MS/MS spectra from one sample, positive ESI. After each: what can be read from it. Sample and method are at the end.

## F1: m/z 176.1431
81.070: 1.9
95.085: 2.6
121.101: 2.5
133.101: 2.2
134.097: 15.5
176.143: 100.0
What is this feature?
The ion is C12H18N+. Elutes at 375 s.
Annotated peaks: 81.070 C6H9+; 95.085 C7H11+; 121.101 C9H13+; 133.101 C10H13+; 134.097 C9H12N+; 176.143 C12H18N+ (precursor)

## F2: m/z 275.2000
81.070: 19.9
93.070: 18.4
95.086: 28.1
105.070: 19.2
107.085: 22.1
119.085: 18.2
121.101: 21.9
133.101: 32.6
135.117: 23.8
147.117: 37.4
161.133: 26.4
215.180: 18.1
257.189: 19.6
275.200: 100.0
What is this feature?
The ion is C18H27O2+. Likely class: Fatty Acyls. Elutes at 344 s.
Annotated peaks: 81.070 C6H9+; 93.070 C7H9+; 95.086 C7H11+; 105.070 C8H9+; 107.085 C8H11+; 119.085 C9H11+; 121.101 C9H13+; 133.101 C10H13+; 135.117 C10H15+; 147.117 C11H15+; 161.133 C12H17+; 215.180 C16H23+; 257.189 C18H25O+; 275.200 C18H27O2+ (precursor)

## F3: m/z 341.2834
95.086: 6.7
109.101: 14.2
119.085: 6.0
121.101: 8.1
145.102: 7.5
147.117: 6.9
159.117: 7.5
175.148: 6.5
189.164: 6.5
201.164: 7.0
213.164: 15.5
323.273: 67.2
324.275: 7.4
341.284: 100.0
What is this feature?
The ion is C24H37O+. Likely class: Steroids and steroid derivatives. Elutes at 396 s.
Annotated peaks: 95.086 C7H11+; 109.101 C8H13+; 119.085 C9H11+; 121.101 C9H13+; 145.102 C11H13+; 147.117 C11H15+; 159.117 C12H15+; 175.148 C13H19+; 189.164 C14H21+; 201.164 C15H21+; 213.164 C16H21+; 323.273 C24H35+; 341.284 C24H37O+ (precursor)

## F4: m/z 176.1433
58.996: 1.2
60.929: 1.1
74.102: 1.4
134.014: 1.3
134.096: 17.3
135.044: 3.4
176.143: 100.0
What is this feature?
The ion is C12H18N+. Elutes at 410 s.
Annotated peaks: 134.096 C9H12N+; 176.143 C12H18N+ (precursor)

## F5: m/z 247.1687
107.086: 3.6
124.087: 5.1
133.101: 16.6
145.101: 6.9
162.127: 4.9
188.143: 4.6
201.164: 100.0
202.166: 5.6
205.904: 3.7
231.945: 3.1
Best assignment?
C16H23O2+; most likely C16H22O2 as [M+H]+. No structure assigned. Elutes at 460 s.
Annotated peaks: 133.101 C10H13+; 145.101 C11H13+; 201.164 C15H21+
Chance of each structure for C16H22O2 [M+H]+: 2-[4-[(1R,2R)-2-methylcyclohexyl]phenyl]propanoic acid, CC(C(=O)O)c1ccc(C2CCCCC2C)cc1: 0.12; not listed: 0.88

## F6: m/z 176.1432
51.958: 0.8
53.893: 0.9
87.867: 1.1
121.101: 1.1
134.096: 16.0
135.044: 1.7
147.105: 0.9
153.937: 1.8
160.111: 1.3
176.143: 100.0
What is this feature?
The ion is C12H18N+. Elutes at 452 s.
Annotated peaks: 121.101 C9H13+; 134.096 C9H12N+; 176.143 C12H18N+ (precursor)

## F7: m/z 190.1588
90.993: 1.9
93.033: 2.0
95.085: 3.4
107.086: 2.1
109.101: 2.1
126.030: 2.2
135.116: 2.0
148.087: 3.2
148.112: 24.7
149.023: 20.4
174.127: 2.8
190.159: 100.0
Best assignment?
The ion is C13H20N+. Elutes at 418 s.
Annotated peaks: 95.085 C7H11+; 107.086 C8H11+; 109.101 C8H13+; 135.116 C10H15+; 148.112 C10H14N+; 174.127 C12H16N+; 190.159 C13H20N+ (precursor)
Chance of each structure for C13H19N [M+H]+: 3,3-dimethyl-6-propan-2-yl-1,2-dihydroindole, CC(C)c1ccc2c(c1)NCC2(C)C: 0.04; 2-methyl-8-propan-2-yl-1,2,3,4-tetrahydroquinoline, CC1CCc2cccc(C(C)C)c2N1: 0.04; 3,3-dimethyl-7-propan-2-yl-1,2-dihydroindole, CC(C)c1cccc2c1NCC2(C)C: 0.04; not listed: 0.88

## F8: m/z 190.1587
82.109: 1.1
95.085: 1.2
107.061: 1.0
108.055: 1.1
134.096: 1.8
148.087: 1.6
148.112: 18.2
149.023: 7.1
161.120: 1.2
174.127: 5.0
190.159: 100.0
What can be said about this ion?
The ion is C13H20N+. Elutes at 477 s.
Annotated peaks: 95.085 C7H11+; 134.096 C9H12N+; 148.112 C10H14N+; 174.127 C12H16N+; 190.159 C13H20N+ (precursor)

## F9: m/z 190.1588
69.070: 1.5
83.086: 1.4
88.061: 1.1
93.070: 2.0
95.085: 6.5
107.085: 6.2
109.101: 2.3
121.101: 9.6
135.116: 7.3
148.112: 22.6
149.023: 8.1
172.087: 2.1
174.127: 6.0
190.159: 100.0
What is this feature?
The ion is C13H20N+. Elutes at 467 s.
Annotated peaks: 69.070 C5H9+; 83.086 C6H11+; 93.070 C7H9+; 95.085 C7H11+; 107.085 C8H11+; 109.101 C8H13+; 121.101 C9H13+; 135.116 C10H15+; 148.112 C10H14N+; 174.127 C12H16N+; 190.159 C13H20N+ (precursor)

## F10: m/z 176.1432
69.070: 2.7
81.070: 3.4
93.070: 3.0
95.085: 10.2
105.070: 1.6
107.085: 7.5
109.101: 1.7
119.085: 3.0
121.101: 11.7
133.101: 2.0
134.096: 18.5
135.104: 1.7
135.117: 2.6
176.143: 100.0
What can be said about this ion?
The ion is C12H18N+. Elutes at 420 s.
Annotated peaks: 69.070 C5H9+; 81.070 C6H9+; 93.070 C7H9+; 95.085 C7H11+; 105.070 C8H9+; 107.085 C8H11+; 109.101 C8H13+; 119.085 C9H11+; 121.101 C9H13+; 133.101 C10H13+; 134.096 C9H12N+; 135.117 C10H15+; 176.143 C12H18N+ (precursor)

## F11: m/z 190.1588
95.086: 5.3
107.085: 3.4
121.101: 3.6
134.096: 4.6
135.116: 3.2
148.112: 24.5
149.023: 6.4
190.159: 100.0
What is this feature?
The ion is C13H20N+. Elutes at 371 s.
Annotated peaks: 95.086 C7H11+; 107.085 C8H11+; 121.101 C9H13+; 134.096 C9H12N+; 135.116 C10H15+; 148.112 C10H14N+; 190.159 C13H20N+ (precursor)
Chance of each structure for C13H19N [M+H]+: 3,3-dimethyl-6-propan-2-yl-1,2-dihydroindole, CC(C)c1ccc2c(c1)NCC2(C)C: 0.04; 2-methyl-8-propan-2-yl-1,2,3,4-tetrahydroquinoline, CC1CCc2cccc(C(C)C)c2N1: 0.04; 3,3-dimethyl-7-propan-2-yl-1,2-dihydroindole, CC(C)c1cccc2c1NCC2(C)C: 0.04; not listed: 0.88

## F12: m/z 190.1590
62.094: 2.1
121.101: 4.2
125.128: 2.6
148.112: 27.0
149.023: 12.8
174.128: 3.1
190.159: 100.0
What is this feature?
The ion is C13H20N+. Elutes at 396 s.
Annotated peaks: 121.101 C9H13+; 148.112 C10H14N+; 174.128 C12H16N+; 190.159 C13H20N+ (precursor)

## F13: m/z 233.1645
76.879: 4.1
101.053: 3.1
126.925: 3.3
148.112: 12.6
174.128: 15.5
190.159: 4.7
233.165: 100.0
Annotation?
The ion is C14H21N2O+. Elutes at 442 s.
Annotated peaks: 148.112 C10H14N+; 174.128 C12H16N+; 190.159 C13H20N+; 233.165 C14H21N2O+ (precursor)

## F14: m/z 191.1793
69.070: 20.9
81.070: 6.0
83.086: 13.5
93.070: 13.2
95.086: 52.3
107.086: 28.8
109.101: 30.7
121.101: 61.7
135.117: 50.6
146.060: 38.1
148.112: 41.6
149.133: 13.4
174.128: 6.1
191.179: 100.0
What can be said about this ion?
The ion is C14H23+. Elutes at 338 s.
Annotated peaks: 69.070 C5H9+; 81.070 C6H9+; 83.086 C6H11+; 93.070 C7H9+; 95.086 C7H11+; 107.086 C8H11+; 109.101 C8H13+; 121.101 C9H13+; 135.117 C10H15+; 149.133 C11H17+; 191.179 C14H23+ (precursor)

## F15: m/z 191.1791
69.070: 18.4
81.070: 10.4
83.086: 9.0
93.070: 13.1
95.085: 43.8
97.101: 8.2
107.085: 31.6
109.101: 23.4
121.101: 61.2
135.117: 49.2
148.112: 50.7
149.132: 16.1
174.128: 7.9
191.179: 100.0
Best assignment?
The ion is C14H23+. Elutes at 458 s.
Annotated peaks: 69.070 C5H9+; 81.070 C6H9+; 83.086 C6H11+; 93.070 C7H9+; 95.085 C7H11+; 97.101 C7H13+; 107.085 C8H11+; 109.101 C8H13+; 121.101 C9H13+; 135.117 C10H15+; 149.132 C11H17+; 191.179 C14H23+ (precursor)

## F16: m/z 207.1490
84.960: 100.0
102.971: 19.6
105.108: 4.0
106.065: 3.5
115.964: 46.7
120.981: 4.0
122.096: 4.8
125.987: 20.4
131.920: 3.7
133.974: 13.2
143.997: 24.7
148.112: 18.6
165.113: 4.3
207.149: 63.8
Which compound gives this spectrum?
No confident match or formula. Elutes at 393 s.

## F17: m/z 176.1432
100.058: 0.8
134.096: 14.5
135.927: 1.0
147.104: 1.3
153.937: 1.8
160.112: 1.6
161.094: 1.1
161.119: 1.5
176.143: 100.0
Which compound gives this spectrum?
The ion is C12H18N+. Elutes at 474 s.
Annotated peaks: 134.096 C9H12N+; 160.112 C11H14N+; 161.119 C11H15N+•; 176.143 C12H18N+ (precursor)

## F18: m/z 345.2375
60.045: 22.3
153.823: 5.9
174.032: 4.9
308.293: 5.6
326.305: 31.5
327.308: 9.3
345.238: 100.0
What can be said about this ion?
No annotation. Elutes at 418 s.

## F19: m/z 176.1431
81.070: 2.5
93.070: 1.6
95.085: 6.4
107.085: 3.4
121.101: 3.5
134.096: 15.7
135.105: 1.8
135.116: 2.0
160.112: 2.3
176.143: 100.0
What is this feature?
The ion is C12H18N+. Elutes at 397 s.
Annotated peaks: 81.070 C6H9+; 93.070 C7H9+; 95.085 C7H11+; 107.085 C8H11+; 121.101 C9H13+; 134.096 C9H12N+; 135.105 C9H13N+•; 135.116 C10H15+; 160.112 C11H14N+; 176.143 C12H18N+ (precursor)

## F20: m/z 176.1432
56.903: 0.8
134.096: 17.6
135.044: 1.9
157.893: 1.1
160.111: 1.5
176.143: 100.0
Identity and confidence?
The ion is C12H18N+. Elutes at 463 s.
Annotated peaks: 134.096 C9H12N+; 160.111 C11H14N+; 176.143 C12H18N+ (precursor)

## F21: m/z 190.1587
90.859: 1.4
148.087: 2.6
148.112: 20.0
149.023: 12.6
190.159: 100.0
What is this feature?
The ion is C13H20N+. Elutes at 439 s.
Annotated peaks: 148.112 C10H14N+; 190.159 C13H20N+ (precursor)

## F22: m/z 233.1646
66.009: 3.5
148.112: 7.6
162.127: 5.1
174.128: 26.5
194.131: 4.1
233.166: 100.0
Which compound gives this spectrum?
The ion is C14H21N2O+. Elutes at 411 s.
Annotated peaks: 66.009 C4H2O+•; 148.112 C10H14N+; 162.127 C11H16N+; 174.128 C12H16N+; 233.166 C14H21N2O+ (precursor)

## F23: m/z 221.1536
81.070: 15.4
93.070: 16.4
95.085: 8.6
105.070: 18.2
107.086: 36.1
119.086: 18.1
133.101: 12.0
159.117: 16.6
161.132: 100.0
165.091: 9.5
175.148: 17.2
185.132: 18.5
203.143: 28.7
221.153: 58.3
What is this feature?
The ion is C14H21O2+. Elutes at 344 s.
Annotated peaks: 81.070 C6H9+; 93.070 C7H9+; 95.085 C7H11+; 105.070 C8H9+; 107.086 C8H11+; 119.086 C9H11+; 133.101 C10H13+; 159.117 C12H15+; 161.132 C12H17+; 165.091 C10H13O2+; 175.148 C13H19+; 185.132 C14H17+; 203.143 C14H19O+; 221.153 C14H21O2+ (precursor)

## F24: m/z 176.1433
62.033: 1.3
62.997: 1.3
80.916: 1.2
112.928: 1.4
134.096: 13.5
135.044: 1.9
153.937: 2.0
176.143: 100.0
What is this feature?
The ion is C12H18N+. Elutes at 431 s.
Annotated peaks: 134.096 C9H12N+; 176.143 C12H18N+ (precursor)

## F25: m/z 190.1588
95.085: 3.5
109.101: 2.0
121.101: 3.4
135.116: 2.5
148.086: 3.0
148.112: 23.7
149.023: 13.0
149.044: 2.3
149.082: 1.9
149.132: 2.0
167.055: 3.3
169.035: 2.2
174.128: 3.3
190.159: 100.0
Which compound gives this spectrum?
The ion is C13H20N+. Elutes at 453 s.
Annotated peaks: 95.085 C7H11+; 109.101 C8H13+; 121.101 C9H13+; 135.116 C10H15+; 148.112 C10H14N+; 149.132 C11H17+; 174.128 C12H16N+; 190.159 C13H20N+ (precursor)

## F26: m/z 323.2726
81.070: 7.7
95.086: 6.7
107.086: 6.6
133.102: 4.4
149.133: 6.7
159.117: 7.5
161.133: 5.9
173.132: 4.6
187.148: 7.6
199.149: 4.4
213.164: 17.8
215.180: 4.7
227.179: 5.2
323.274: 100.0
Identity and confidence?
The ion is C24H35+. Elutes at 395 s.
Annotated peaks: 81.070 C6H9+; 95.086 C7H11+; 107.086 C8H11+; 133.102 C10H13+; 149.133 C11H17+; 159.117 C12H15+; 161.133 C12H17+; 173.132 C13H17+; 187.148 C14H19+; 213.164 C16H21+; 227.179 C17H23+; 323.274 C24H35+ (precursor)

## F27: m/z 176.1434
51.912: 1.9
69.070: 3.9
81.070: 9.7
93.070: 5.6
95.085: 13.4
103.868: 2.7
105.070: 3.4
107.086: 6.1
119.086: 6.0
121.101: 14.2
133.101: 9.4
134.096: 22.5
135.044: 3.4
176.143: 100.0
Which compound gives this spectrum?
The ion is C12H18N+. Elutes at 353 s.
Annotated peaks: 69.070 C5H9+; 81.070 C6H9+; 93.070 C7H9+; 95.085 C7H11+; 105.070 C8H9+; 107.086 C8H11+; 119.086 C9H11+; 121.101 C9H13+; 133.101 C10H13+; 134.096 C9H12N+; 176.143 C12H18N+ (precursor)

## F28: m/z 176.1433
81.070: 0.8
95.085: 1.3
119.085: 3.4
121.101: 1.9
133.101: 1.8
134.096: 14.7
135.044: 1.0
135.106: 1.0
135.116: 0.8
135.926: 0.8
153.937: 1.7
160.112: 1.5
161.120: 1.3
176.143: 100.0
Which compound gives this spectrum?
The ion is C12H18N+. Elutes at 484 s.
Annotated peaks: 81.070 C6H9+; 95.085 C7H11+; 119.085 C9H11+; 121.101 C9H13+; 133.101 C10H13+; 134.096 C9H12N+; 135.116 C10H15+; 160.112 C11H14N+; 176.143 C12H18N+ (precursor)

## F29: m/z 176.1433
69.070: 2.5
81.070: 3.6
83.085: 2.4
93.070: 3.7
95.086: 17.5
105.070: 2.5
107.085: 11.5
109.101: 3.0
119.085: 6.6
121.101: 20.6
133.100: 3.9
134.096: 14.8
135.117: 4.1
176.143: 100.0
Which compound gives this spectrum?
The ion is C12H18N+. Elutes at 387 s.
Annotated peaks: 69.070 C5H9+; 81.070 C6H9+; 83.085 C6H11+; 93.070 C7H9+; 95.086 C7H11+; 105.070 C8H9+; 107.085 C8H11+; 109.101 C8H13+; 119.085 C9H11+; 121.101 C9H13+; 133.100 C10H13+; 134.096 C9H12N+; 135.117 C10H15+; 176.143 C12H18N+ (precursor)

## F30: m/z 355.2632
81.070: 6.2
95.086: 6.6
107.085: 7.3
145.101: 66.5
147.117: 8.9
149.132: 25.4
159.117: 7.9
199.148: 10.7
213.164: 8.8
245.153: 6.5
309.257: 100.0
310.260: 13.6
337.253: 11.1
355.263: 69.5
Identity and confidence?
The ion is C24H35O2+. Likely class: Steroids and steroid derivatives. Elutes at 326 s.
Annotated peaks: 81.070 C6H9+; 95.086 C7H11+; 107.085 C8H11+; 145.101 C11H13+; 147.117 C11H15+; 149.132 C11H17+; 159.117 C12H15+; 199.148 C15H19+; 213.164 C16H21+; 245.153 C16H21O2+; 309.257 C23H33+; 337.253 C24H33O+; 355.263 C24H35O2+ (precursor)

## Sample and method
Organism or sample type: Rattus
Instrument: Q Exactive
Preparation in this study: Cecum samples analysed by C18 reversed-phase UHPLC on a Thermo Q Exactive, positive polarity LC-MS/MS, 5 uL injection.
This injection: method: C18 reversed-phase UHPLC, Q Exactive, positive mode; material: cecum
Dataset: SEED - Rat Cecum
Tags: SEED, CMI, rat, cecum
Repository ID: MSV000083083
